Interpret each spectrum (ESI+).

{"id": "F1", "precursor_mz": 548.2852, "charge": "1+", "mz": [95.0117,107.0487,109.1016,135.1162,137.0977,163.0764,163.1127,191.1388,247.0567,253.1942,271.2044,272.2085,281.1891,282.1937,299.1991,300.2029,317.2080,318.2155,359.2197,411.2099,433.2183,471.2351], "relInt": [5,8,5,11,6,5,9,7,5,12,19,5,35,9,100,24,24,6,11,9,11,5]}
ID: Fragment formulas: 299.1991 C20H27O2+, 281.1891 C20H25O+. Likely formula C29H38O9 ([M+NH4]+, ion C29H42NO9+). Likely class: Prenol lipids. Estimated probability 0.96. RT 186 s.

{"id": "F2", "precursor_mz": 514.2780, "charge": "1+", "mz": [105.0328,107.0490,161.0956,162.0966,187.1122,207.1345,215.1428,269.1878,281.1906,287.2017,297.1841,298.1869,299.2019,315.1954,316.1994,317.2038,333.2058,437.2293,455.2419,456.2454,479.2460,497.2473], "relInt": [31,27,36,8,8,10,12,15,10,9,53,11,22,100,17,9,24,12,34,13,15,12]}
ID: Fragments: 315.1954 C20H27O3+, 297.1841 C20H25O2+, 161.0956 C11H13O+. Likely formula C29H36O7 ([M+NH4]+, ion C29H40NO7+). Estimated probability 0.95. RT 190 s.

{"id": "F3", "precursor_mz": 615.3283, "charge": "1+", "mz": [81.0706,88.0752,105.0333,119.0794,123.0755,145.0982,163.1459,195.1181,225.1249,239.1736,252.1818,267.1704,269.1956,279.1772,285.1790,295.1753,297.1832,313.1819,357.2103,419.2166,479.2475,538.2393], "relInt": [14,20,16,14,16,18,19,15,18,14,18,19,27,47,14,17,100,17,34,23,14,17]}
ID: Composition C33H47N2O9+; not identified further. This ion alone may not settle the call. Estimated probability 0.92. RT 196 s.

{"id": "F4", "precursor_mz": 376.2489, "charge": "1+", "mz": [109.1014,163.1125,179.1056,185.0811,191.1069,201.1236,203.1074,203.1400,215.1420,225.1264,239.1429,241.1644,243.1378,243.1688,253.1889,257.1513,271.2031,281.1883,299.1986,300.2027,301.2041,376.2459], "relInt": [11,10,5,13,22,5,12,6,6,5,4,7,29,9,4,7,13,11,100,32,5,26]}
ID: Fragments: 299.1986 C20H27O2+, 243.1378 C16H19O2+. Likely formula C22H30O4 ([M+NH4]+, ion C22H34NO4+). Likely class: Prenol lipids. Estimated probability 0.96. RT 201 s.

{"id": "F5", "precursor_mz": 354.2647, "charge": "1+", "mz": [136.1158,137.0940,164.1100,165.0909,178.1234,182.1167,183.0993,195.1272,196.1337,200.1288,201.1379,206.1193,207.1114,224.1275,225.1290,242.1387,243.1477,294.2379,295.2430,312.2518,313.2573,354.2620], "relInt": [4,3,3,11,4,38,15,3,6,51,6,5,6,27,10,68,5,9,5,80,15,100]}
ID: Main product ions: 312.2518 C18H34NO3+, 242.1387 C12H20NO4+, 200.1288 C10H18NO3+. Composition C20H36NO4+; not identified further. Estimated probability 1.00. RT 203 s.

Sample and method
Organism: Euphorbia weberbaueri
Instrument: Maxis II q-TOF
Preparation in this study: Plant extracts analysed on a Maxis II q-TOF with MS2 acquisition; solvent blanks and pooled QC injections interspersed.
Study: Various plant parts
Accession: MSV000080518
